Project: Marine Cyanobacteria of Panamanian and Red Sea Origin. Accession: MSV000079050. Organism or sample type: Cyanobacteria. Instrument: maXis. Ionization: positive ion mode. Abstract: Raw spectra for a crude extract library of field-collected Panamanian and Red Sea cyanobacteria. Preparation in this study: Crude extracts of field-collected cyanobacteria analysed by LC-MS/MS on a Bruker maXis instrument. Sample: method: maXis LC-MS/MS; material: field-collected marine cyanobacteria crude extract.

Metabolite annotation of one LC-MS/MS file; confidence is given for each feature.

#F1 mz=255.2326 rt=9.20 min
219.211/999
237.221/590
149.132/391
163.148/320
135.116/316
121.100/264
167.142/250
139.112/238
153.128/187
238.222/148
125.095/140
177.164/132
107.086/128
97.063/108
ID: The ion is C16H31O2+. Estimated probability 1.00.
Peaks:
- m/z 97.063 C6H9O+
- m/z 107.086 C8H11+
- m/z 121.100 C9H13+
- m/z 125.095 C8H13O+
- m/z 135.116 C10H15+
- m/z 139.112 C9H15O+
- m/z 153.128 C10H17O+
- m/z 167.142 C11H19O+ loss of C5H12O
- m/z 177.164 C13H21+ loss of C3H10O2
- m/z 219.211 C16H27+ loss of 2 H2O
- m/z 237.221 C16H29O+ loss of H2O

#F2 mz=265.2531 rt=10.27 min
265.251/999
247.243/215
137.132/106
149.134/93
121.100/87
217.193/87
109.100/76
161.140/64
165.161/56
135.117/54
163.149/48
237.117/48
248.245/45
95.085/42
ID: The ion is C18H33O+. Estimated probability 0.99.
Peaks:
- m/z 95.085 C7H11+
- m/z 109.100 C8H13+
- m/z 121.100 C9H13+
- m/z 135.117 C10H15+
- m/z 137.132 C10H17+
- m/z 149.134 C11H17+
- m/z 163.149 C12H19+
- m/z 217.193 C16H25+ loss of C2H8O
- m/z 247.243 C18H31+ loss of H2O
- m/z 265.251 precursor

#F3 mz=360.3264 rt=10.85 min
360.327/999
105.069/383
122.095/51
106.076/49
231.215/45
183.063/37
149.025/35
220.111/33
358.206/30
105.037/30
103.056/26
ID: Ion C24H42NO+, likely [M+H]+ of C24H41NO; structure open. Likely class: Fatty Acyls. Estimated probability 0.95.
Peaks:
- m/z 103.056 C8H7+
- m/z 105.069 C8H9+
- m/z 122.095 C8H12N+
- m/z 360.327 precursor
Chance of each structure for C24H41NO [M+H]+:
- C16 0 N-Acyl 2-phenylethylamine, CCCCCCCCCCCCCCCC(=O)NCCc1ccccc1, p=22%
- something else, p=78%

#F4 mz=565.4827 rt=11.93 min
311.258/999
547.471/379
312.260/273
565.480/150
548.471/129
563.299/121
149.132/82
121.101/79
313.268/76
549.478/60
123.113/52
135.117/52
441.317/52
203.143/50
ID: Ion C35H65O5+, likely [M+H]+ of C35H64O5; structure open. Likely class: Glycerolipids. Estimated probability 0.95.
Peaks:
- m/z 121.101 C9H13+
- m/z 135.117 C10H15+
- m/z 149.132 C11H17+
- m/z 203.143 C14H19O+
- m/z 311.258 C19H35O3+
- m/z 547.471 C35H63O4+ loss of H2O
- m/z 565.480 precursor

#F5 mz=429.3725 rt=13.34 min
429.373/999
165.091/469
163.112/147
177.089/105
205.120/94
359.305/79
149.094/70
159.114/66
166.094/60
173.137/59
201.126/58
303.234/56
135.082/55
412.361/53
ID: The ion is C29H49O2+. Estimated probability 0.98.
Peaks:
- m/z 135.082 C9H11O+
- m/z 163.112 C11H15O+
- m/z 165.091 C10H13O2+
- m/z 177.089 C11H13O2+
- m/z 201.126 C14H17O+
- m/z 205.120 C13H17O2+
- m/z 303.234 C20H31O2+
- m/z 429.373 precursor

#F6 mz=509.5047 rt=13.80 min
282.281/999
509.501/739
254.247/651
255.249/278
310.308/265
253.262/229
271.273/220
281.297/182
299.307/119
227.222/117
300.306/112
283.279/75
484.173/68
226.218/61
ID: Ion C32H65N2O2+, likely [M+H]+ of C32H64N2O2; structure open. Likely class: Fatty Acyls. Estimated probability 0.94.
Peaks:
- m/z 226.218 C14H28NO+
- m/z 253.262 C16H33N2+
- m/z 254.247 C16H32NO+
- m/z 271.273 C16H35N2O+
- m/z 281.297 C18H37N2+
- m/z 282.281 C18H36NO+
- m/z 299.307 C18H39N2O+
- m/z 310.308 C20H40NO+
- m/z 509.501 precursor
Chance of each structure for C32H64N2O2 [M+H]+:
- N-[2-(tetradecanoylamino)ethyl]hexadecanamide, CCCCCCCCCCCCCCCC(=O)NCCNC(=O)CCCCCCCCCCCCC, p=50%
- something else, p=50%
